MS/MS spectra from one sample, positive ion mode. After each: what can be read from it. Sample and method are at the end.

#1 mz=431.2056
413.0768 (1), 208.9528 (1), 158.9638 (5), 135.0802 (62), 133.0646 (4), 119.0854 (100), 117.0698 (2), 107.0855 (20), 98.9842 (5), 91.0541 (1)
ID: Ion formula C24H31O7+; adduct and structure open. tR 482 s.
Fragment ions: 135.0802 C9H11O+; 133.0646 C9H9O+; 119.0854 C9H11+; 107.0855 C8H11+

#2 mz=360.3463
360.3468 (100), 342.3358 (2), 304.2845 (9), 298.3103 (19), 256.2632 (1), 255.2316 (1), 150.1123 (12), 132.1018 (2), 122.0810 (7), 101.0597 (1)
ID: Best ion formula, uncertain: C21H46NO3+. tR 1120 s.
Fragment ions: 360.3468 precursor; 342.3358 C21H44NO2+ (loss of H2O); 304.2845 C17H38NO3+ (loss of C4H8); 298.3103 C19H40NO+ (loss of C2H6O2); 256.2632 C16H34NO+; 150.1123 C6H16NO3+; 132.1018 C6H14NO2+; 122.0810 C4H12NO3+
Ranked candidates for C21H45NO3 [M+H]+: CCCCCCCCCCCCCCCN(CCO)CCOCCO (in silico) 0.07; CCCCCCCCCCCCCCCCC[N+]([O-])(CCO)CCO (in silico) 0.07; something else 0.86

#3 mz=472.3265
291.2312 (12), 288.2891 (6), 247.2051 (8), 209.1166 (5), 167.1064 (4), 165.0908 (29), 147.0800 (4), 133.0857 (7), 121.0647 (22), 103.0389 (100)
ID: Likely formula C25H42O7 ([M+NH4]+, ion C25H46NO7+). tR 1072 s.
Fragment ions: 291.2312 C19H31O2+; 288.2891 C17H38NO2+; 247.2051 C17H27O+; 209.1166 C12H17O3+; 167.1064 C10H15O2+; 165.0908 C10H13O2+; 147.0800 C10H11O+; 121.0647 C8H9O+; 103.0389 C4H7O3+
Ranked candidates for C25H42O7 [M+NH4]+: CCCCCCCCCc1ccc(OCCOCCOCCOCCOCC(=O)O)cc1 0.18; CCCCCCC(C)(C)c1ccc(OCCOCCOCCOCCOCC(=O)O)cc1 (in silico) 0.03; something else 0.79

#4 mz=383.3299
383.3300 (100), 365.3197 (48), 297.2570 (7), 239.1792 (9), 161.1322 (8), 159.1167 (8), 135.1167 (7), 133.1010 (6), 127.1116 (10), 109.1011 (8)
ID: Ion formula C27H43O+; adduct and structure open. Likely class: Steroids and steroid derivatives. tR 1268 s.
Fragment ions: 383.3300 precursor; 365.3197 C27H41+ (loss of H2O); 297.2570 C22H33+ (loss of C5H10O); 239.1792 C18H23+; 161.1322 C12H17+; 159.1167 C12H15+; 135.1167 C10H15+; 133.1010 C10H13+; 127.1116 C8H15O+; 109.1011 C8H13+
Ranked candidates: 24-oxocholesterol (LMST01010133), CC(C)C(=O)CCC(C)C1CCC2C3CC=C4CC(O)CCC4(C)C3CCC12C as [M+H-H2O]+ 0.21; CC(C)C(=O)CCC(C)C1CCC2C3CC=C4CCCC(O)C4(C)C3CCC12C as [M+H-H2O]+ 0.06; 7-dehydrodesmosterol, CC(C)=CCCC(C)C1CCC2C3=CC=C4CC(O)CCC4(C)C3CCC21C as [M+H]+ 0.04; CCCC(=O)CCC(C)C1CCC2C3CC=C4CC(O)CCC4(C)C3CCC12C as [M+H-H2O]+ 0.04; something else 0.65

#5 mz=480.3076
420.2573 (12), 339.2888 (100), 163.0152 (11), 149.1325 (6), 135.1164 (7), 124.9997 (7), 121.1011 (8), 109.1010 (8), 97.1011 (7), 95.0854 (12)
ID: Lipid: LPE 18:1 (C23H46NO7P, [M+H]+). tR 1078 s.
Fragment ions: 339.2888 C21H39O3+; 163.0152 C5H8O4P+; 149.1325 C11H17+; 135.1164 C10H15+; 121.1011 C9H13+; 109.1010 C8H13+; 97.1011 C7H13+; 95.0854 C7H11+

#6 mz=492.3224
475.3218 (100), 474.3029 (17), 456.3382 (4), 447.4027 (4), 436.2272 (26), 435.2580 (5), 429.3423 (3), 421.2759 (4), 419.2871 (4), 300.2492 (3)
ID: Ion formula C28H47NO4P+; adduct and structure open. Another ion of the same compound would help confirm this. tR 1109 s.
Fragment ions: 475.3218 C28H46NO3P+•

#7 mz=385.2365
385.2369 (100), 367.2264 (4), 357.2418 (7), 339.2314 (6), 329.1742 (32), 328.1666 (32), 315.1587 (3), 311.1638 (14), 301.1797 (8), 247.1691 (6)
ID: Ion formula C24H33O4+; adduct and structure open. tR 1201 s.
Fragment ions: 385.2369 precursor; 367.2264 C24H31O3+ (loss of H2O); 357.2418 C23H33O3+ (loss of CO); 339.2314 C23H31O2+ (loss of CH2O2); 329.1742 C20H25O4+ (loss of C4H8); 328.1666 C20H24O4+•; 315.1587 C19H23O4+ (loss of C5H10); 311.1638 C20H23O3+ (loss of C4H10O); 301.1797 C19H25O3+ (loss of C5H8O); 247.1691 C16H23O2+

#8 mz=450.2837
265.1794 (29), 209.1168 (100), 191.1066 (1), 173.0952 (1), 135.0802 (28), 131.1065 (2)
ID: Ion formula C25H40NO6+; adduct and structure open. Likely class: Benzene and substituted derivatives. tR 645 s.
Fragment ions: 265.1794 C16H25O3+; 209.1168 C12H17O3+; 135.0802 C9H11O+

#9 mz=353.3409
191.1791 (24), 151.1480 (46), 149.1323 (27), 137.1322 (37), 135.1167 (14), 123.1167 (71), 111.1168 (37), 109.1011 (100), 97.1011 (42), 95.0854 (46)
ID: Likely formula C23H44O2 ([M+H]+, ion C23H45O2+). tR 1244 s.
Fragment ions: 191.1791 C14H23+; 151.1480 C11H19+; 149.1323 C11H17+; 137.1322 C10H17+; 135.1167 C10H15+; 123.1167 C9H15+; 111.1168 C8H15+; 109.1011 C8H13+; 97.1011 C7H13+; 95.0854 C7H11+

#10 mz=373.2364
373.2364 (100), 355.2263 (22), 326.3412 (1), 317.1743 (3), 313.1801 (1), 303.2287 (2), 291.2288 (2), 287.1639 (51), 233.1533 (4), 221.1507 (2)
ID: Ion formula C23H33O4+; adduct and structure open. tR 1313 s.
Fragment ions: 373.2364 precursor; 355.2263 C23H31O3+ (loss of H2O); 317.1743 C19H25O4+ (loss of C4H8); 287.1639 C18H23O3+ (loss of C5H10O); 233.1533 C15H21O2+

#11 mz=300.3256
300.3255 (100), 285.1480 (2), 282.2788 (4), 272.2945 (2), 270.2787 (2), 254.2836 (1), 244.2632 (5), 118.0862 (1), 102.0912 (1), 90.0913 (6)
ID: Ion formula C19H42NO+; adduct and structure open. tR 1318 s.
Fragment ions: 300.3255 precursor; 272.2945 C17H38NO+ (loss of C2H4); 270.2787 C17H36NO+ (loss of C2H6); 254.2836 C17H36N+ (loss of C2H6O); 244.2632 C15H34NO+ (loss of C4H8); 102.0912 C5H12NO+; 90.0913 C4H12NO+

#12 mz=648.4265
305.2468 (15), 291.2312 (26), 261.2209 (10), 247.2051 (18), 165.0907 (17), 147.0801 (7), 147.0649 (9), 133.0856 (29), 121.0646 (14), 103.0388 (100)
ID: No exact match. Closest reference: Nonoxynol-9, CCCCCCCCCc1ccc(OCCOCCOCCOCCOCCOCCOCCOCCOCCO)cc1 ([M+NH4]+ 634.4525), shifted by +13.9793 (+O -H2). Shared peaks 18, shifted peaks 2. Formula C33H58O11, [M+NH4]+. The formula is firmer than the structure. tR 948 s.
Fragment ions: 291.2312 C19H31O2+; 247.2051 C17H27O+; 165.0907 C10H13O2+; 147.0801 C10H11O+; 147.0649 C6H11O4+; 133.0856 C6H13O3+; 121.0646 C8H9O+; 103.0388 C4H7O3+

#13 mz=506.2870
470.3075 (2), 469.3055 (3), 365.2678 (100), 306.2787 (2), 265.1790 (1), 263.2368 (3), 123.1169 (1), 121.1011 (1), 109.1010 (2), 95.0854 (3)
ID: Ion formula C24H45NO8P+; adduct and structure open. Likely class: Glycerophospholipids. tR 989 s.
Fragment ions: 365.2678 C22H37O4+

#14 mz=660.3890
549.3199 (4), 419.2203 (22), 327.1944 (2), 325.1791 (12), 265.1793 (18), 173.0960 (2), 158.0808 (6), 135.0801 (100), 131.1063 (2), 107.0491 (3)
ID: Likely formula C40H50O7 ([M+NH4]+, ion C40H54NO7+). Likely class: Benzene and substituted derivatives. tR 936 s.
Fragment ions: 419.2203 C27H31O4+; 325.1791 C21H25O3+; 265.1793 C16H25O3+; 158.0808 C7H12NO3+; 135.0801 C9H11O+
Ranked candidates for C40H50O7 [M+NH4]+: CCCCOCC(O)COc1ccc(C(C)(C)c2ccc(OCC(O)COc3ccc(C(C)(C)c4ccc(O)cc4)cc3)cc2)cc1 (in silico) 0.17; CC(C)COCC(O)COc1ccc(C(C)(C)c2ccc(OCC(O)COc3ccc(C(C)(C)c4ccc(O)cc4)cc3)cc2)cc1 (in silico) 0.03; something else 0.80

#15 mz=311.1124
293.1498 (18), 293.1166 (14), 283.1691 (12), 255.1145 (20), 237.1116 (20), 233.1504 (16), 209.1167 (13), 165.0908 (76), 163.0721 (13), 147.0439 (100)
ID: Likely formula C15H18O7 ([M+H]+, ion C15H19O7+). tR 557 s.
Fragment ions: 237.1116 C13H17O4+ (loss of C2H2O3); 209.1167 C12H17O3+; 165.0908 C10H13O2+; 147.0439 C9H7O2+

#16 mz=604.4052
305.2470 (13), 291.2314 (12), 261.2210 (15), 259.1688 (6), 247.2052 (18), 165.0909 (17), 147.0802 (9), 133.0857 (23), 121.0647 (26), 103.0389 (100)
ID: Likely formula C31H54O10 ([M+NH4]+, ion C31H58NO10+). tR 967 s.
Fragment ions: 305.2470 C20H33O2+; 291.2314 C19H31O2+; 261.2210 C18H29O+; 259.1688 C17H23O2+; 247.2052 C17H27O+; 165.0909 C10H13O2+; 147.0802 C10H11O+; 133.0857 C6H13O3+; 121.0647 C8H9O+; 103.0389 C4H7O3+
Ranked candidates for C31H54O10 [M+NH4]+: CCCCCCCCCc1ccc(OCCOCCOCCOCCOCCOCCOCCOCC(=O)O)cc1 0.52; CCC(C)CCC(CC)c1ccc(OCCOCCOCCOCCOCCOCCOCCOCC(=O)O)cc1 0.06; something else 0.42

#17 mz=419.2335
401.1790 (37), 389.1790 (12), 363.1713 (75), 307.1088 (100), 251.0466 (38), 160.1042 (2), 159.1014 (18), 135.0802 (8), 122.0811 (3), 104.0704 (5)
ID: Ion formula C24H36O4P+; adduct and structure open. Likely class: Organic phosphoric acids and derivatives. Possibly formed in the source. tR 952 s.
Fragment ions: 363.1713 C20H28O4P+ (loss of C4H8); 307.1088 C16H20O4P+; 251.0466 C12H12O4P+; 135.0802 C9H11O+

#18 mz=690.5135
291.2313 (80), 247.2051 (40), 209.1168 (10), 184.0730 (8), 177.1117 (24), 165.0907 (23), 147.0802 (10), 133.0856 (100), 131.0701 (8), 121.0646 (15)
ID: Likely formula C37H68O10 ([M+NH4]+, ion C37H72NO10+). Likely class: Phenol ethers. tR 1121 s.
Fragment ions: 291.2313 C19H31O2+; 247.2051 C17H27O+; 209.1168 C12H17O3+; 165.0907 C10H13O2+; 147.0802 C10H11O+; 131.0701 C6H11O3+; 121.0646 C8H9O+
Ranked candidates for C37H68O10 [M+NH4]+: CCCCCCCCCc1ccc(OCCOCCOCCOCCOCCOCCOCCOCCOCCOCCCC)cc1 0.13; CCCCCCCCCc1ccc(OCCOCCOCCOCCOCCOCCOCCOCCOCCOC(C)(C)C)cc1 (in silico) 0.07; something else 0.80

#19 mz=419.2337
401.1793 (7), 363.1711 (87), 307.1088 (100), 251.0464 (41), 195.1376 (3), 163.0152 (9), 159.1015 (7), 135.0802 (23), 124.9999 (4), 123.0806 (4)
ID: Likely formula C24H35O4P ([M+H]+, ion C24H36O4P+). Likely class: Organic phosphoric acids and derivatives. tR 1024 s.
Fragment ions: 363.1711 C20H28O4P+ (loss of C4H8); 307.1088 C16H20O4P+; 251.0464 C12H12O4P+; 163.0152 C5H8O4P+; 135.0802 C9H11O+; 124.9999 C2H6O4P+

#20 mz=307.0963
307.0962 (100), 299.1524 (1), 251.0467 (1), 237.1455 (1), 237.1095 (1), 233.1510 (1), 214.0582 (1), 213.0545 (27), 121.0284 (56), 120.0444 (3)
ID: Likely formula C19H14O4 ([M+H]+, ion C19H15O4+). Likely class: Benzene and substituted derivatives. tR 515 s.
Fragment ions: 307.0962 precursor; 213.0545 C13H9O3+ (loss of C6H6O); 121.0284 C7H5O2+
Ranked candidates for C19H14O4 [M+H]+: O=C(c1ccc(O)cc1)c1ccc(O)cc1-c1ccc(O)cc1 0.16; [4-(4-hydroxyphenoxy)phenyl]-(4-hydroxyphenyl)methanone, O=C(c1ccc(O)cc1)c1ccc(Oc2ccc(O)cc2)cc1 0.04; something else 0.80

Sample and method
Source: Homo sapiens
Instrument: LTQ Orbitrap Velos
Preparation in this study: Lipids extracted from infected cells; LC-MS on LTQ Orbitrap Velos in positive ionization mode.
Dose: MOI 5
Time: 60 h post-infection
Treatment: icSARS-CoV infection
Material: cells
Method: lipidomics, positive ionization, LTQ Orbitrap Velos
Strain: 2B4
Dataset: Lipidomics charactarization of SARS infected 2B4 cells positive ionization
